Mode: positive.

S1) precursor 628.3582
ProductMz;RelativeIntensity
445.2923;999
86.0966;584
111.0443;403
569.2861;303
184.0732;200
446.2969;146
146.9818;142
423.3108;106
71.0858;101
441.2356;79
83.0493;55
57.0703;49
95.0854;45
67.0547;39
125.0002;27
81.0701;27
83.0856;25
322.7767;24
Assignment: [M+Na]+ of PC 22:2;O, C30H56NO9P. RT = 6.8 min.
Peak formulas, by exact mass: m/z 569.2861 C27H47NaO9P+ (C3H9N lost); m/z 423.3108 C25H43O5+; m/z 146.9818 C2H5NaO4P+; m/z 111.0443 C6H7O2+; m/z 95.0854 C7H11+; m/z 86.0966 C5H12N+; m/z 83.0493 C5H7O+; m/z 71.0858 C5H11+; m/z 57.0703 C4H9+

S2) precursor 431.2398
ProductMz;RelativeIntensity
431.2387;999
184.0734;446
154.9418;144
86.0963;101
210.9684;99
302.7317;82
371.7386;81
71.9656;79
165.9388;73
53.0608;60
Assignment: No confident match or formula. RT = 6.2 min

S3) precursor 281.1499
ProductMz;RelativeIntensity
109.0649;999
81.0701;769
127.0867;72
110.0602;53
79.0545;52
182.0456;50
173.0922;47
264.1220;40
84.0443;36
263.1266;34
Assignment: Formula only (level 4): C14H20N2O4, [M+H]+. RT = 3.4 min.
Peak formulas, by exact mass: m/z 264.1220 C14H18NO4+ (NH3 lost); m/z 182.0456 C8H8NO4+ (C6H13N lost); m/z 173.0922 C7H13N2O3+ (C7H8O lost); m/z 127.0867 C6H11N2O+ (C8H10O3 lost); m/z 110.0602 C6H8NO+ (C8H13NO3 lost); m/z 109.0649 C7H9O+ (C7H12N2O3 lost); m/z 81.0701 C6H9+; m/z 79.0545 C6H7+

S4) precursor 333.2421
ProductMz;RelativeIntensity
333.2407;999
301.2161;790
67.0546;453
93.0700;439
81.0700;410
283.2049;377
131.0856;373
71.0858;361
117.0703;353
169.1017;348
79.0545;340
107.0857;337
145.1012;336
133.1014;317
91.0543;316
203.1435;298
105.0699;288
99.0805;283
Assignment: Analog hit: Prostaglandin A1 | CCCCCC(O)C=CC1C=CC(=O)C1CCCCCCC(=O)O | [M+H-H2O]+ | delta +14.0157 | +CH2. That gives C21H33O3+. Treat the relationship as a lead only. RT = 6.6 min.
Peak formulas, by exact mass: m/z 333.2407 C21H33O3+ precursor; m/z 301.2161 C20H29O2+ (CH4O lost); m/z 283.2049 C20H27O+ (CH6O2 lost); m/z 203.1435 C14H19O+ (C7H14O2 lost); m/z 145.1012 C11H13+ (C10H20O3 lost); m/z 133.1014 C10H13+; m/z 131.0856 C10H11+; m/z 117.0703 C9H9+; m/z 107.0857 C8H11+; m/z 105.0699 C8H9+; m/z 93.0700 C7H9+; m/z 91.0543 C7H7+; m/z 81.0700 C6H9+; m/z 79.0545 C6H7+; m/z 71.0858 C5H11+; m/z 67.0546 C5H7+

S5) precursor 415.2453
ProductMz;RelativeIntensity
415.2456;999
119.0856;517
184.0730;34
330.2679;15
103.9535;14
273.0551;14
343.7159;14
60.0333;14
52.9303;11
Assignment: Ion formula C23H36NaO5+; adduct and structure open. This ion alone may not settle the call. RT = 5.8 min.
Peak formulas, by exact mass: m/z 415.2456 C23H36NaO5+ precursor; m/z 119.0856 C9H11+

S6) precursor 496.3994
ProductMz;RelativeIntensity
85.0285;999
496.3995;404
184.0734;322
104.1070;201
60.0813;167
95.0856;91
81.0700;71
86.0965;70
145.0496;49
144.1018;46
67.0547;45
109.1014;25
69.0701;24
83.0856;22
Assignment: [M+H]+ of CAR 22:2;O, C29H53NO5 (rule-based lipid annotation). RT = 6.9 min.
Peak formulas, by exact mass: m/z 496.3995 C29H54NO5+ precursor; m/z 184.0734 C9H12O4+•; m/z 145.0496 C6H9O4+; m/z 144.1018 C7H14NO2+; m/z 104.1070 C5H14NO+; m/z 95.0856 C7H11+; m/z 86.0965 C5H12N+; m/z 85.0285 C4H5O2+; m/z 81.0700 C6H9+; m/z 67.0547 C5H7+; m/z 60.0813 C3H10N+

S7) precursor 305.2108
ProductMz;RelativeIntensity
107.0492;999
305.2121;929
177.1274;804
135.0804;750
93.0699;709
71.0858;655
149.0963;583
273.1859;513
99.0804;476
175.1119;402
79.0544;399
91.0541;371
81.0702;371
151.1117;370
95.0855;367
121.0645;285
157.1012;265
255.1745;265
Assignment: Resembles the [M+H-H2O]+ spectrum of FA 18:3;O2 (m/z 293.2111); the precursor differs by +C. That gives C19H29O3+. Treat the relationship as a lead only. RT = 6.0 min.
Peak formulas, by exact mass: m/z 305.2121 C19H29O3+ precursor; m/z 177.1274 C12H17O+ (C7H12O2 lost); m/z 175.1119 C12H15O+ (C7H14O2 lost); m/z 157.1012 C12H13+ (C7H16O3 lost); m/z 149.0963 C10H13O+ (C9H16O2 lost); m/z 135.0804 C9H11O+ (C10H18O2 lost); m/z 121.0645 C8H9O+ (C11H20O2 lost); m/z 107.0492 C7H7O+ (C12H22O2 lost); m/z 99.0804 C6H11O+; m/z 95.0855 C7H11+; m/z 93.0699 C7H9+; m/z 91.0541 C7H7+; m/z 81.0702 C6H9+; m/z 79.0544 C6H7+; m/z 71.0858 C5H11+

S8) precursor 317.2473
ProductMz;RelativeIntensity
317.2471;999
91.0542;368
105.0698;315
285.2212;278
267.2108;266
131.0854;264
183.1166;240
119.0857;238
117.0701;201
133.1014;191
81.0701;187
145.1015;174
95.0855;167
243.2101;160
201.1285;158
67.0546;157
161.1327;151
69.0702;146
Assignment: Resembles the [M+H-H2O]+ spectrum of FA 20:4;O (m/z 303.2319); the precursor differs by +CH2. Ion formula C21H33O2+. Suggests one more CH2 (methylated form or homolog). The link is tentative. RT = 7.5 min.
Peak formulas, by exact mass: m/z 317.2471 C21H33O2+ precursor; m/z 285.2212 C20H29O+ (CH4O lost); m/z 267.2108 C20H27+ (CH6O2 lost); m/z 243.2101 C18H27+ (C3H6O2 lost); m/z 161.1327 C12H17+ (C9H16O2 lost); m/z 145.1015 C11H13+ (C10H20O2 lost); m/z 133.1014 C10H13+ (C11H20O2 lost); m/z 131.0854 C10H11+ (C11H22O2 lost); m/z 119.0857 C9H11+ (C12H22O2 lost); m/z 117.0701 C9H9+; m/z 105.0698 C8H9+; m/z 95.0855 C7H11+; m/z 91.0542 C7H7+; m/z 81.0701 C6H9+; m/z 69.0702 C5H9+; m/z 67.0546 C5H7+

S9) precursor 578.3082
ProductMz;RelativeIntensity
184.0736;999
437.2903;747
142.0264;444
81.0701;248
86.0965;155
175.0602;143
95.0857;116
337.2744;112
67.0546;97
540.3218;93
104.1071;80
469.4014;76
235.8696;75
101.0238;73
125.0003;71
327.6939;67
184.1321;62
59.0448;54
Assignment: Ion formula C27H49NO10P+; adduct and structure open. Likely class: Glycerophospholipids. RT = 6.2 min.
Peak formulas, by exact mass: m/z 437.2903 C25H41O6+ (C2H8NO4P lost); m/z 337.2744 C21H37O3+; m/z 184.0736 C5H15NO4P+; m/z 175.0602 C7H11O5+; m/z 142.0264 C2H9NO4P+; m/z 125.0003 C2H6O4P+; m/z 104.1071 C5H14NO+; m/z 101.0238 C4H5O3+; m/z 95.0857 C7H11+; m/z 86.0965 C5H12N+; m/z 81.0701 C6H9+; m/z 67.0546 C5H7+

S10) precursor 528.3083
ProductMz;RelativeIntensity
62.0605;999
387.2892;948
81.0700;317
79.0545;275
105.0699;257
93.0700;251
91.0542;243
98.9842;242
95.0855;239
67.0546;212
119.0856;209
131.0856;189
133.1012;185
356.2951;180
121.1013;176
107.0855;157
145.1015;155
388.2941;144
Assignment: Ion formula C27H47NO7P+; adduct and structure open. Likely class: Glycerophospholipids. RT = 6.1 min.
Peak formulas, by exact mass: m/z 387.2892 C25H39O3+ (C2H8NO4P lost); m/z 356.2951 C24H38NO+ (C3H9O6P lost); m/z 145.1015 C11H13+; m/z 133.1012 C10H13+; m/z 131.0856 C10H11+; m/z 121.1013 C9H13+; m/z 119.0856 C9H11+; m/z 107.0855 C8H11+; m/z 105.0699 C8H9+; m/z 98.9842 H4O4P+; m/z 95.0855 C7H11+; m/z 93.0700 C7H9+; m/z 91.0542 C7H7+; m/z 81.0700 C6H9+; m/z 79.0545 C6H7+; m/z 67.0546 C5H7+; m/z 62.0605 C2H8NO+

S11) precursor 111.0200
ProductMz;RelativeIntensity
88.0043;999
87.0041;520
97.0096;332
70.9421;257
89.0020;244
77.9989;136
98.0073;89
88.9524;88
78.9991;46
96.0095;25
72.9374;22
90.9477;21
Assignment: Not annotated. RT = 5.4 min

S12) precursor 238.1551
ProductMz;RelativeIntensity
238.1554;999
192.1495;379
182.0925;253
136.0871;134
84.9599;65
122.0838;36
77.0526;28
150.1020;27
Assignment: Likely formula C12H19N3O2 ([M+H]+, ion C12H20N3O2+). RT = 3.0 min.
Peak formulas, by exact mass: m/z 238.1554 C12H20N3O2+ precursor; m/z 192.1495 C11H18N3+ (CH2O2 lost); m/z 182.0925 C8H12N3O2+ (C4H8 lost); m/z 150.1020 C8H12N3+ (C4H8O2 lost); m/z 136.0871 C7H10N3+ (C5H10O2 lost)
Chance of each structure for C12H19N3O2 [M+H]+: Cc1cc(C)nc(N(CC(=O)O)CC(C)C)n1 18%; Cc1ncc(N(CC(=O)O)CC(C)C)nc1C 3%; not listed 79%

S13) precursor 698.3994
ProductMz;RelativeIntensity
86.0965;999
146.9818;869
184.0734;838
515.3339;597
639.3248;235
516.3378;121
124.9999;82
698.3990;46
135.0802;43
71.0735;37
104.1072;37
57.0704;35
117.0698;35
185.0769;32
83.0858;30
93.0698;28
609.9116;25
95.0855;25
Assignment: Likely formula C34H62NO10P ([M+Na]+, ion C34H62NNaO10P+). Likely class: Glycerophospholipids. RT = 6.6 min.
Peak formulas, by exact mass: m/z 698.3990 C34H62NNaO10P+ precursor; m/z 639.3248 C31H53NaO10P+ (C3H9N lost); m/z 146.9818 C2H5NaO4P+; m/z 135.0802 C9H11O+; m/z 86.0965 C5H12N+

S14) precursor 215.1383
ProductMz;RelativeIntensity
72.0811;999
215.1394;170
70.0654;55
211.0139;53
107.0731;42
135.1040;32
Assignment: Likely formula C10H18N2O3 ([M+H]+, ion C10H19N2O3+). Likely class: Carboxylic acids and derivatives. RT = 0.4 min.
Peak formulas, by exact mass: m/z 215.1394 C10H19N2O3+ precursor; m/z 72.0811 C4H10N+ (C6H9NO3 lost); m/z 70.0654 C4H8N+ (C6H11NO3 lost)
Chance of each structure for C10H18N2O3 [M+H]+: CC(C(=O)N1CCCC1C(=O)O)N(C)C 12%; not listed 88%

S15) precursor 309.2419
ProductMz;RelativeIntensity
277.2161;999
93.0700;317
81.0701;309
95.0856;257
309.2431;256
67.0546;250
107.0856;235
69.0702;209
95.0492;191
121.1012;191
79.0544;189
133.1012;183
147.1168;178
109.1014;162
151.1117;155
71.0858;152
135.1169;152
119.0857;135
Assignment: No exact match. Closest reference: FA 18:3;O ([M+H]+ 295.2268), shifted by +14.0157 (+CH2). That gives C19H32O3 ([M+H]+). Probably one more CH2 (methylated form or homolog); the site is not known. The scaffold is a hypothesis. RT = 6.5 min.
Peak formulas, by exact mass: m/z 309.2431 C19H33O3+ precursor; m/z 277.2161 C18H29O2+ (CH4O lost); m/z 151.1117 C10H15O+ (C9H18O2 lost); m/z 147.1168 C11H15+ (C8H18O3 lost); m/z 135.1169 C10H15+ (C9H18O3 lost); m/z 133.1012 C10H13+ (C9H20O3 lost); m/z 121.1012 C9H13+ (C10H20O3 lost); m/z 119.0857 C9H11+ (C10H22O3 lost); m/z 109.1014 C8H13+; m/z 107.0856 C8H11+; m/z 95.0856 C7H11+; m/z 95.0492 C6H7O+; m/z 93.0700 C7H9+; m/z 81.0701 C6H9+; m/z 79.0544 C6H7+; m/z 71.0858 C5H11+; m/z 69.0702 C5H9+; m/z 67.0546 C5H7+

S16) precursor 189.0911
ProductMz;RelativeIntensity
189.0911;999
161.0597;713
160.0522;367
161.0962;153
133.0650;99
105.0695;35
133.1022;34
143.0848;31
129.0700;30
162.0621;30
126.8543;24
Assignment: Ion formula C12H13O2+; adduct and structure open. RT = 2.6 min.
Peak formulas, by exact mass: m/z 189.0911 C12H13O2+ precursor; m/z 161.0962 C11H13O+ (CO lost); m/z 161.0597 C10H9O2+ (C2H4 lost); m/z 160.0522 C10H8O2+•; m/z 143.0848 C11H11+ (CH2O2 lost); m/z 133.0650 C9H9O+ (C3H4O lost); m/z 129.0700 C10H9+ (C2H4O2 lost); m/z 105.0695 C8H9+ (C4H4O2 lost)

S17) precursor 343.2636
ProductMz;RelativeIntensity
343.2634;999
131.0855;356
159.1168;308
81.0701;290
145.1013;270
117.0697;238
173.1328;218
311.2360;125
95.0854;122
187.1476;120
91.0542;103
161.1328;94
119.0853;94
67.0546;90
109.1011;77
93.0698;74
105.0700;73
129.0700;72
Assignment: Ion formula C23H35O2+; adduct and structure open. RT = 7.4 min.
Peak formulas, by exact mass: m/z 343.2634 C23H35O2+ precursor; m/z 311.2360 C22H31O+ (CH4O lost); m/z 187.1476 C14H19+ (C9H16O2 lost); m/z 173.1328 C13H17+ (C10H18O2 lost); m/z 161.1328 C12H17+ (C11H18O2 lost); m/z 159.1168 C12H15+ (C11H20O2 lost); m/z 145.1013 C11H13+ (C12H22O2 lost); m/z 131.0855 C10H11+; m/z 129.0700 C10H9+; m/z 119.0853 C9H11+; m/z 117.0697 C9H9+; m/z 109.1011 C8H13+; m/z 105.0700 C8H9+; m/z 95.0854 C7H11+; m/z 93.0698 C7H9+; m/z 91.0542 C7H7+; m/z 81.0701 C6H9+; m/z 67.0546 C5H7+

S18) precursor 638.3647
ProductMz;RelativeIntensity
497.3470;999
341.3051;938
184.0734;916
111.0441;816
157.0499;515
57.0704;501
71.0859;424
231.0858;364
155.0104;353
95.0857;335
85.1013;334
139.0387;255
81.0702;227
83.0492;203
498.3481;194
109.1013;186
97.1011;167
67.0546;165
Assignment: Ion formula C30H57NO11P+; adduct and structure open. Likely class: Glycerophospholipids. RT = 7.0 min.
Peak formulas, by exact mass: m/z 497.3470 C28H49O7+ (C2H8NO4P lost); m/z 341.3051 C21H41O3+; m/z 231.0858 C10H15O6+; m/z 184.0734 C5H15NO4P+; m/z 157.0499 C7H9O4+; m/z 155.0104 C3H8O5P+; m/z 139.0387 C7H7O3+; m/z 111.0441 C6H7O2+; m/z 109.1013 C8H13+; m/z 97.1011 C7H13+; m/z 95.0857 C7H11+; m/z 85.1013 C6H13+; m/z 83.0492 C5H7O+; m/z 81.0702 C6H9+; m/z 71.0859 C5H11+; m/z 67.0546 C5H7+; m/z 57.0704 C4H9+

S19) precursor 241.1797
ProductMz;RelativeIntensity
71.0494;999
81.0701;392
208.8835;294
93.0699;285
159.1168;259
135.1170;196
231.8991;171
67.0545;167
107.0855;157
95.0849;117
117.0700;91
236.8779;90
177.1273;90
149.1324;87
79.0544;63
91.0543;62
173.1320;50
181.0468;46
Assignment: Ion formula C14H25O3+; adduct and structure open. RT = 5.8 min.
Peak formulas, by exact mass: m/z 177.1273 C12H17O+ (C2H8O2 lost); m/z 173.1320 C13H17+ (CH8O3 lost); m/z 159.1168 C12H15+ (C2H10O3 lost); m/z 149.1324 C11H17+ (C3H8O3 lost); m/z 135.1170 C10H15+ (C4H10O3 lost); m/z 117.0700 C9H9+ (C5H16O3 lost); m/z 107.0855 C8H11+ (C6H14O3 lost); m/z 95.0849 C7H11+ (C7H14O3 lost); m/z 93.0699 C7H9+ (C7H16O3 lost); m/z 91.0543 C7H7+ (C7H18O3 lost); m/z 81.0701 C6H9+ (C8H16O3 lost); m/z 79.0544 C6H7+ (C8H18O3 lost); m/z 71.0494 C4H7O+ (C10H18O2 lost); m/z 67.0545 C5H7+ (C9H18O3 lost)

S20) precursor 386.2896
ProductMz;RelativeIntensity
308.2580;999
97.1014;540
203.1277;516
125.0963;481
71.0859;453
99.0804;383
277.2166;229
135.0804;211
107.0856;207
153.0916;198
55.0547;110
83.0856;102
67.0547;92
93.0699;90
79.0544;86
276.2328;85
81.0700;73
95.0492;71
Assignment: Ion formula probably C21H40NO5+. This ion alone may not settle the call. RT = 4.7 min.
Peak formulas, by exact mass: m/z 308.2580 C19H34NO2+ (C2H6O3 lost); m/z 277.2166 C18H29O2+ (C3H11NO3 lost); m/z 276.2328 C18H30NO+ (C3H10O4 lost); m/z 203.1277 C10H19O4+ (C11H21NO lost); m/z 153.0916 C9H13O2+; m/z 135.0804 C9H11O+; m/z 125.0963 C8H13O+; m/z 107.0856 C8H11+; m/z 99.0804 C6H11O+; m/z 97.1014 C7H13+; m/z 95.0492 C6H7O+; m/z 93.0699 C7H9+; m/z 83.0856 C6H11+; m/z 81.0700 C6H9+; m/z 79.0544 C6H7+; m/z 71.0859 C5H11+; m/z 67.0547 C5H7+; m/z 55.0547 C4H7+

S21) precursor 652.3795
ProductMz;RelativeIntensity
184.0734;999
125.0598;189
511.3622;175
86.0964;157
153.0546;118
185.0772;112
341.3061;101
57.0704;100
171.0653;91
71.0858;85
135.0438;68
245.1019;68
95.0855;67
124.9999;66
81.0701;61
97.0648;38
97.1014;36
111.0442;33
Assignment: Ion formula C31H59NO11P+; adduct and structure open. Likely class: Glycerophospholipids. RT = 7.0 min.
Peak formulas, by exact mass: m/z 511.3622 C29H51O7+ (C2H8NO4P lost); m/z 341.3061 C21H41O3+; m/z 245.1019 C11H17O6+; m/z 184.0734 C5H15NO4P+; m/z 171.0653 C8H11O4+; m/z 153.0546 C8H9O3+; m/z 135.0438 C8H7O2+; m/z 125.0598 C7H9O2+; m/z 124.9999 C2H6O4P+; m/z 95.0855 C7H11+; m/z 86.0964 C5H12N+; m/z 81.0701 C6H9+; m/z 71.0858 C5H11+; m/z 57.0704 C4H9+

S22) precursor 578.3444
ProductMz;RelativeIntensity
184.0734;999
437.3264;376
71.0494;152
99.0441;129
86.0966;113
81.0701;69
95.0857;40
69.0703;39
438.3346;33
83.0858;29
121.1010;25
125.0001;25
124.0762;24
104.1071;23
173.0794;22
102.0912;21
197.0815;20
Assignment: Ion formula C28H53NO9P+; adduct and structure open. Likely class: Glycerophospholipids. RT = 6.7 min.
Peak formulas, by exact mass: m/z 437.3264 C26H45O5+ (C2H8NO4P lost); m/z 184.0734 C5H15NO4P+; m/z 99.0441 C5H7O2+; m/z 86.0966 C5H12N+; m/z 81.0701 C6H9+; m/z 71.0494 C4H7O+

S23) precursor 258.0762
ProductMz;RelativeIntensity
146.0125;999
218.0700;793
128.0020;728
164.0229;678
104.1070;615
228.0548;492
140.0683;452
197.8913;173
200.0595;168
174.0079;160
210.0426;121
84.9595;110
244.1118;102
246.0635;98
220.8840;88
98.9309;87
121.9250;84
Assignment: Not annotated. RT = 0.5 min

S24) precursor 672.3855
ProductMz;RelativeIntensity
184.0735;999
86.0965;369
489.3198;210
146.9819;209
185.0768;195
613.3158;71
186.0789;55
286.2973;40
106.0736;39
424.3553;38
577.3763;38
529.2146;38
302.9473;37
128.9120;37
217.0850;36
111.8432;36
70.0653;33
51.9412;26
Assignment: Ion formula C32H60NNaO10P+; adduct and structure open. Likely class: Glycerophospholipids. RT = 6.5 min.
Peak formulas, by exact mass: m/z 146.9819 C2H5NaO4P+; m/z 86.0965 C5H12N+

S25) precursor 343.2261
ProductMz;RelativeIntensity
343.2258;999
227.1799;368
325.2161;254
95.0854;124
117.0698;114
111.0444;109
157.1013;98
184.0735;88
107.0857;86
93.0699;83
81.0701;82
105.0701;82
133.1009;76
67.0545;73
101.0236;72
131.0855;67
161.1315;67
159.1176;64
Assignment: Ion formula C22H31O3+; adduct and structure open. Possibly formed in the source. RT = 7.0 min.
Peak formulas, by exact mass: m/z 343.2258 C22H31O3+ precursor; m/z 325.2161 C22H29O2+ (H2O lost); m/z 227.1799 C17H23+ (C5H8O3 lost); m/z 159.1176 C12H15+ (C10H16O3 lost); m/z 157.1013 C12H13+ (C10H18O3 lost); m/z 133.1009 C10H13+; m/z 131.0855 C10H11+; m/z 117.0698 C9H9+; m/z 111.0444 C6H7O2+; m/z 107.0857 C8H11+; m/z 105.0701 C8H9+; m/z 101.0236 C4H5O3+; m/z 95.0854 C7H11+; m/z 93.0699 C7H9+; m/z 81.0701 C6H9+; m/z 67.0545 C5H7+

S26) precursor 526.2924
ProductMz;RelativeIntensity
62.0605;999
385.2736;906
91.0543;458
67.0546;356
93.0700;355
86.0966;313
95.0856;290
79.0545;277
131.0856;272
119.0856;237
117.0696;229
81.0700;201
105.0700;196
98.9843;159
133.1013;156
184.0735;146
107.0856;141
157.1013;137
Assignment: Ion formula C27H45NO7P+; adduct and structure open. Likely class: Glycerophospholipids. RT = 6.0 min.
Peak formulas, by exact mass: m/z 385.2736 C25H37O3+ (C2H8NO4P lost); m/z 184.0735 C5H15NO4P+; m/z 157.1013 C12H13+; m/z 133.1013 C10H13+; m/z 131.0856 C10H11+; m/z 119.0856 C9H11+; m/z 117.0696 C9H9+; m/z 107.0856 C8H11+; m/z 105.0700 C8H9+; m/z 98.9843 H4O4P+; m/z 95.0856 C7H11+; m/z 93.0700 C7H9+; m/z 91.0543 C7H7+; m/z 86.0966 C5H12N+; m/z 81.0700 C6H9+; m/z 79.0545 C6H7+; m/z 67.0546 C5H7+; m/z 62.0605 C2H8NO+

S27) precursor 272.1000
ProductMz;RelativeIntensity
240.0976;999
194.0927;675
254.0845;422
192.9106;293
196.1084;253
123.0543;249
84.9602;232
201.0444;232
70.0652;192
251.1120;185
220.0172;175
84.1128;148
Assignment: No annotation. RT = 0.5 min

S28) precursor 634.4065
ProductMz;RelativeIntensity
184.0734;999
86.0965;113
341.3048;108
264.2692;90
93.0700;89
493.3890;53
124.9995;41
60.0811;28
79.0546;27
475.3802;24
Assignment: Ion formula C32H61NO9P+; adduct and structure open. Likely class: Glycerophospholipids. RT = 7.4 min.
Peak formulas, by exact mass: m/z 493.3890 C30H53O5+ (C2H8NO4P lost); m/z 341.3048 C21H41O3+; m/z 264.2692 C18H34N+; m/z 184.0734 C5H15NO4P+; m/z 124.9995 C2H6O4P+; m/z 93.0700 C7H9+; m/z 86.0965 C5H12N+

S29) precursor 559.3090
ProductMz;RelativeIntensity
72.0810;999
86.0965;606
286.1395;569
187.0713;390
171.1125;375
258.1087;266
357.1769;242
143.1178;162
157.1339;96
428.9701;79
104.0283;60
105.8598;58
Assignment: Likely formula C24H42N6O9 ([M+H]+, ion C24H43N6O9+). RT = 2.2 min.
Peak formulas, by exact mass: m/z 357.1769 C15H25N4O6+; m/z 286.1395 C12H20N3O5+; m/z 258.1087 C10H16N3O5+; m/z 187.0713 C7H11N2O4+; m/z 171.1125 C8H15N2O2+; m/z 157.1339 C8H17N2O+; m/z 143.1178 C7H15N2O+; m/z 86.0965 C5H12N+; m/z 72.0810 C4H10N+

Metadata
Sample origin: Mus musculus
MS platform: Q Exactive
Preparation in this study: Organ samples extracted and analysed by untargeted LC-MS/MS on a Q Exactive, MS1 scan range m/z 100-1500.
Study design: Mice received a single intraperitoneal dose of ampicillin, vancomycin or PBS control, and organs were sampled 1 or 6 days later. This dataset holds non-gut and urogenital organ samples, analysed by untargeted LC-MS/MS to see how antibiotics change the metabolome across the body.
Run details: material: heart; sex: female
Data set: ABX 3D Mouse Plates 22-28
